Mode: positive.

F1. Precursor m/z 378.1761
strong (>30%): 107.0858 [C8H11+] 121.1017 [C9H13+] 149.0966 [C10H13O+] 167.1071 [C10H15O2+]
medium (5-30%): 93.0701 [C7H9+] 95.0857 [C7H11+] 105.0701 [C8H9+] 109.0652 [C7H9O+] 109.1015 [C8H13+] 122.1050 125.0966 [C8H13O+] 139.1124 [C9H15O+] 141.0189 [C6H5O4+] 151.1122 [C10H15O+] 168.1105 185.1179 [C10H17O3+] 311.0362
weak (<5%): 79.0546 81.0702 [C6H9+] 116.9665 131.0862 [C10H11+] 150.1000
Assignment: Ion C16H28NO9+, likely [M+NH4]+ of C16H24O9; structure open. (p = 0.96). Observed at 1.9 min.

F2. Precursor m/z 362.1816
strong (>30%): 109.1016 [C8H13+] 123.1173 [C9H15+] 151.1122 [C10H15O+]
medium (5-30%): 67.0547 [C5H7+] 81.0702 [C6H9+] 85.0286 [C4H5O2+] 93.0702 [C7H9+] 95.0493 [C6H7O+] 95.0859 [C7H11+] 105.0702 [C8H9+] 107.0859 [C8H11+] 109.0651 [C7H9O+] 124.1210 133.1018 [C10H13+] 141.0190 [C6H5O4+] 143.0948 152.1156 169.1228 [C10H17O2+] 193.1394 202.1083 [C9H16NO4+]
weak (<5%): 102.0917 134.1051
Assignment: Ion C16H28NO8+, likely [M+NH4]+ of C16H24O8; structure open. (p = 0.97). Observed at 2.5 min.

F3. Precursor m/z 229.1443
strong (>30%): 109.1016 [C8H13+] 127.1123 [C8H15O+]
medium (5-30%): 95.0858 [C7H11+] 110.1048 119.0861 [C9H11+] 121.1017 [C9H13+] 123.1173 [C9H15+] 137.0967 [C9H13O+ loss of C3H8O3] 155.1072 [C9H15O2+ loss of C3H6O2] 161.0963 [C11H13O+ loss of CH8O3] 165.9629 173.1180 [C9H17O3+ loss of C3H4O] 179.1072 [C11H15O2+ loss of CH6O2] 195.1391 197.1182 [C11H17O3+ loss of CH4O]
weak (<5%): 69.0703 95.0494 118.9498 133.1017 [C10H13+ loss of C2H8O4] 149.1326 166.0006 177.1279
Assignment: Ion C12H21O4+, likely [M+H]+ of C12H20O4; structure open. Class: Keto acids and derivatives. (p = 0.97). Observed at 3.3 min.

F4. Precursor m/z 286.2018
strong (>30%): 85.0286 [C4H5O2+] 286.2016 [C15H28NO4+ precursor]
medium (5-30%): 60.0813 [C3H10N+] 227.1281 [C12H19O4+ loss of C3H9N]
weak (<5%): 86.0320 97.1013 125.0967 [C8H13O+] 240.9103
Assignment: The ion is C15H28NO4+. Class: Fatty Acyls. (p = 1.00). Observed at 2.9 min.

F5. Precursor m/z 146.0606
strong (>30%): 118.0656 [C8H8N+ loss of CO] 146.0606 [C9H8NO+ precursor]
medium (5-30%): 58.0657 72.0812 81.0146 84.0447 90.0198 100.0759 102.0553 116.0710 119.0689 122.0198 123.9649 130.0505
weak (<5%): 56.0501 72.0447 83.0131 84.0811 91.0544 [C7H7+ loss of C2HNO] 92.0182 99.0442 128.0713
Assignment: The ion is C9H8NO+. Class: Indoles and derivatives. (p = 1.00). Observed at 2.5 min.

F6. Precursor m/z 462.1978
strong (>30%): 209.1180 [C12H17O3+] 251.1283 [C14H19O4+]
medium (5-30%): 210.1214 252.1316 269.1389 [C14H21O5+]
weak (<5%): 119.0860 270.1425
Assignment: Ion C20H32NO11+, likely [M+NH4]+ of C20H28O11; structure open. (p = 0.99). Observed at 3.8 min.

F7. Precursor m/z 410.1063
strong (>30%): 88.0217 [C3H6NS+] 130.0504 [C5H8NO3+] 191.0491
medium (5-30%): 61.0112 [C2H5S+] 76.0396 [C2H6NO2+] 84.0446 [C4H6NO+] 136.0257 [C4H10NS2+] 172.0608 [C7H10NO4+] 174.0226 [C6H8NO3S+] 259.0751 [C10H15N2O4S+] 287.0699 [C11H15N2O5S+] 307.0784 [C11H19N2O4S2+]
weak (<5%): 76.0218 92.9829 131.0538 239.0523 241.0647 335.0738
Assignment: Ion C14H24N3O7S2+, likely [M+H]+ of C14H23N3O7S2; structure open. (p = 0.99). Observed at 1.7 min.
Candidates for C14H23N3O7S2 [M+H]+, with the chance of each: CSCSCC(NC(=O)CCC(NC(C)=O)C(=O)O)C(=O)NCC(=O)O (in silico), p=0.21 | CSCSCC(NC(=O)C(CCC(=O)O)NC(C)=O)C(=O)NCC(=O)O, p=0.08 | not listed, p=0.71

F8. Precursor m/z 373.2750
strong (>30%): 81.0701 [C6H9+] 159.1171 [C12H15+] 355.2634 [C24H35O2+ loss of H2O]
medium (5-30%): 80.9480 85.0287 [C4H5O2+] 90.9767 95.0858 [C7H11+] 107.0858 [C8H11+] 109.1016 [C8H13+] 121.1014 [C9H13+] 123.1174 [C9H15+] 131.0857 [C10H11+] 133.1019 [C10H13+] 135.1175 [C10H15+] 147.1173 [C11H15+] 149.1328 [C11H17+] 161.1328 [C12H17+] 216.0661 227.1797 [C17H23+] 337.2532 [C24H33O+ loss of 2 H2O] 356.2672 373.2746 [C24H37O3+ precursor]
Assignment: The ion is C24H37O3+. Class: Steroids and steroid derivatives. (p = 1.00). Observed at 3.9 min.

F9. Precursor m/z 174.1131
strong (>30%): 86.0966 [C5H12N+ loss of C3H4O3]
medium (5-30%): 87.1000 102.0552 128.1075 [C7H14NO+ loss of CH2O2] 130.0505 132.1025 [C6H14NO2+ loss of C2H2O] 145.0977
weak (<5%): 58.0657 70.0655 72.0811 86.0603 88.0217 116.0710 130.0327 146.1011
Assignment: Tentative: N-acetyl-l-leucine (C8H15NO3, [M+H]+), C(C)(C)CC(NC(C)=O)C(=O)O, or a close isomer. The spectrum does not separate it from N-Acetyl-D-allo-isoleucine (CCC(C)C(NC(C)=O)C(=O)O). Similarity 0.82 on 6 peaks. Observed at 2.0 min.

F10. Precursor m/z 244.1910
strong (>30%): 180.1752 [C12H22N+ loss of CH2O2 + H2O] 226.1806 [C13H24NO2+ loss of H2O]
medium (5-30%): 67.0547 [C5H7+] 69.0703 [C5H9+] 81.0701 [C6H9+] 83.0858 [C6H11+] 87.0265 95.0857 [C7H11+] 97.1014 [C7H13+] 107.0858 [C8H11+] 121.1016 [C9H13+] 142.1596 [C9H20N+] 163.1484 [C12H19+ loss of CH7NO3] 173.1330 [C13H17+ loss of H9NO3] 181.1592 [C12H21O+ loss of CH5NO2] 198.1861 [C12H24NO+ loss of CH2O2] 200.1476 208.1702 [C13H22NO+ loss of 2 H2O] 227.1840 229.1261
weak (<5%): 55.0548 181.1786
Assignment: Ion C13H26NO3+, likely [M+H]+ of C13H25NO3; structure open. Class: Fatty Acyls. (p = 0.96). Observed at 3.7 min.
Candidates for C13H25NO3 [M+H]+, with the chance of each: 13-amino-13-oxotridecanoic acid, NC(=O)CCCCCCCCCCCC(=O)O (in silico), p=0.21 | not listed, p=0.79

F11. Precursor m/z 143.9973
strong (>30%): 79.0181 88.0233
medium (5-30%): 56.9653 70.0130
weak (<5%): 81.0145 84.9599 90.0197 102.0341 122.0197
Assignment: Unknown. Observed at 2.8 min.

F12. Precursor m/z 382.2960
strong (>30%): 69.0703 [C5H9+] 85.0286 [C4H5O2+] 382.2958 [C22H40NO4+ precursor]
medium (5-30%): 60.0813 [C3H10N+] 81.0702 [C6H9+] 83.0858 [C6H11+] 86.0320 95.0857 [C7H11+] 97.1014 [C7H13+] 109.1016 [C8H13+] 123.1173 [C9H15+] 139.1124 [C9H15O+] 144.1024 [C7H14NO2+] 203.1801 [C15H23+]
weak (<5%): 55.0548 67.0547 70.0736 111.1171 [C8H15+] 147.1173 [C11H15+] 153.1278 [C10H17O+] 241.1438 255.1591
Assignment: The ion is C22H40NO4+. (p = 1.00). Observed at 4.6 min.

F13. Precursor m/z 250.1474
strong (>30%): 69.0703 [C5H9+] 111.1172 [C8H15+]
medium (5-30%): 59.0496 [C3H7O+] 70.0736 80.9482 105.0008 [C3H5O2S+] 129.1280 [C8H17O+] 233.1210 [C11H21O3S+ loss of NH3]
weak (<5%): 55.0548 [C4H7+]
Assignment: The ion is C11H24NO3S+. (p = 1.00). Observed at 2.5 min.

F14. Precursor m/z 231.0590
strong (>30%): 86.0061 [C3H4NS+] 114.0013 [C4H4NOS+] 118.0655 [C8H8N+] 185.0719 [C11H9N2O+ loss of CH2S] 186.0378 [C11H8NS+ loss of CH3NO] 203.0646 [C11H11N2S+ loss of CO] 213.0489 [C12H9N2S+ loss of H2O]
medium (5-30%): 97.0651 118.0862 144.0450 [C9H6NO+ loss of C3H5NS] 167.9513 168.9462 169.0762 [C11H9N2+ loss of CH2OS] 204.0677 214.0521
weak (<5%): 85.0285 87.0094 125.9860 157.0769 [C10H9N2+ loss of C2H2OS] 174.1283 187.0408 212.0412
Assignment: Ion C12H11N2OS+, likely [M+H]+ of C12H10N2OS; structure open. (p = 0.92). Observed at 2.9 min.

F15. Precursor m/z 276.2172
strong (>30%): 223.1697 [C14H23O2+ loss of 2 H2O + NH3]
medium (5-30%): 71.0496 [C4H7O+] 95.0858 [C7H11+] 107.0859 [C8H11+] 109.1016 [C8H13+] 125.0967 [C8H13O+] 135.1174 [C10H15+] 137.0967 [C9H13O+] 149.1329 [C11H17+] 177.1644 [C13H21+ loss of CH9NO4] 187.1486 [C14H19+ loss of H11NO4] 205.1594 [C14H21O+ loss of H9NO3] 224.1732 241.1800 [C14H25O3+ loss of H2O + NH3]
weak (<5%): 99.0806 [C6H11O+] 105.0701 121.1016 [C9H13+] 133.1019 [C10H13+] 145.1017 170.9582 206.1625 213.9233
Assignment: Ion C14H30NO4+, likely [M+NH4]+ of C14H26O4; structure open. (p = 0.98). Observed at 3.2 min.

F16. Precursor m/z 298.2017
strong (>30%): 85.0286 [C4H5O2+] 298.2018 [C16H28NO4+ precursor]
medium (5-30%): 60.0813 [C3H10N+] 109.1016 [C8H13+] 239.1281 [C13H19O4+ loss of C3H9N]
weak (<5%): 86.0320 95.0858 99.0443 110.1049 137.0968 [C9H13O+] 144.1025 155.1072 232.9286 240.1316
Assignment: Fragments are those of a acylcarnitine. Mass fits CAR 9:2, C16H27NO4, as [M+H]+. The chain is known only by its carbons and double bonds. Observed at 3.0 min.

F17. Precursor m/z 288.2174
strong (>30%): 196.1343 214.1445 [C11H20NO3+ loss of C4H10O]
medium (5-30%): 62.0606 [C2H8NO+] 90.9768 95.0858 [C7H11+] 124.1128 [C8H14N+] 215.1475 220.9347 270.2068 [C15H28NO3+ loss of H2O] 288.2175 [C15H30NO4+ precursor]
weak (<5%): 81.0701 83.0859 84.9599 97.1014 114.9354 125.0967 170.1176 189.1128 197.1377 224.9276 243.1750
Assignment: The ion is C15H30NO4+. (p = 0.99). Observed at 3.9 min.

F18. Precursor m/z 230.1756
strong (>30%): 212.1652 [C12H22NO2+ loss of H2O]
medium (5-30%): 67.0547 [C5H7+] 69.0703 [C5H9+] 81.0702 [C6H9+] 83.0858 [C6H11+] 93.0701 [C7H9+] 107.0858 [C8H11+] 109.1016 [C8H13+] 121.1015 [C9H13+] 128.1440 [C8H18N+] 137.0968 [C9H13O+ loss of C3H11NO2] 149.1329 [C11H17+ loss of CH7NO3] 166.1595 [C11H20N+ loss of CH2O2 + H2O] 167.1435 [C11H19O+ loss of CH5NO2] 177.1280 [C12H17O+ loss of 2 H2O + NH3] 195.1388 [C12H19O2+ loss of H2O + NH3] 213.1684 215.1104
weak (<5%): 159.1171 [C12H15+ loss of H9NO3] 165.9630 184.1703 [C11H22NO+ loss of CH2O2] 194.1551 [C12H20NO+ loss of 2 H2O]
Assignment: Ion C12H24NO3+, likely [M+H]+ of C12H23NO3; structure open. Class: Fatty Acyls. (p = 0.95). Observed at 3.3 min.
Candidates for C12H23NO3 [M+H]+, with the chance of each: 12-amino-12-oxododecanoic acid, NC(=O)CCCCCCCCCCC(=O)O (in silico), p=0.21 | not listed, p=0.79

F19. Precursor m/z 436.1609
strong (>30%): 107.0495 [C7H7O+] 123.0446 [C7H7O2+] 133.0654 [C9H9O+] 243.1021 [C15H15O3+]
medium (5-30%): 85.0286 [C4H5O2+] 113.0237 [C5H5O3+] 124.0479 131.0346 [C5H7O4+] 141.0190 [C6H5O4+] 147.0447 [C9H7O2+] 159.0292 [C6H7O5+] 165.0550 [C9H9O3+] 244.1054 267.1022 [C17H15O3+] 308.1048 [C19H16O4+•] 309.1095 383.1133 [C21H19O7+ loss of 2 H2O + NH3]
weak (<5%): 73.0289 [C3H5O2+] 108.0529 134.0689 149.0603 [C9H9O2+] 263.0557 [C13H11O6+]
Assignment: Ion C21H26NO9+, likely [M+NH4]+ of C21H22O9; structure open. (p = 0.99). Observed at 2.7 min.
Candidates for C21H22O9 [M+NH4]+, with the chance of each: Equol 7-O-glucuronide, O=C(O)C1OC(Oc2ccc3c(c2)OCC(c2ccc(O)cc2)C3)C(O)C(O)C1O, p=0.27 | Equol 4'-O-glucuronide, O=C(O)C1OC(Oc2ccc(C3COc4cc(O)ccc4C3)cc2)C(O)C(O)C1O, p=0.09 | not listed, p=0.64

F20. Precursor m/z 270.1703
strong (>30%): 76.0397 [C2H6NO2+] 93.0701 [C7H9+] 107.0859 [C8H11+] 133.1019 [C10H13+] 135.1174 [C10H15+] 149.1329 [C11H17+] 151.1123 [C10H15O+] 153.1278 [C10H17O+] 177.1280 [C12H17O+ loss of C2H7NO3] 179.1073 [C11H15O2+ loss of C3H9NO2]
medium (5-30%): 79.0546 [C6H7+] 81.0702 [C6H9+] 95.0858 [C7H11+] 97.0651 [C6H9O+] 118.0502 [C4H8NO3+] 121.1017 [C9H13+] 123.1173 [C9H15+] 178.1314 195.1392 [C12H19O2+ loss of C2H5NO2] 206.1545 [C13H20NO+ loss of CH2O2 + H2O] 252.1598 [C14H22NO3+ loss of H2O] 270.1703 [C14H24NO4+ precursor]
Assignment: The ion is C14H24NO4+. Class: Carboxylic acids and derivatives. (p = 1.00). Observed at 2.7 min.
Candidates for C14H23NO4 [M+H]+, with the chance of each: CCCCCC1C(=O)CCC1CC(=O)NCC(=O)O (in silico), p=0.13 | not listed, p=0.87

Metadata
Organism or sample type: Mus musculus
Mass spectrometer: Q Exactive
Preparation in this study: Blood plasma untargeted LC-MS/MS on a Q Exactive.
Sample: material: blood plasma; time: 10 weeks
Title: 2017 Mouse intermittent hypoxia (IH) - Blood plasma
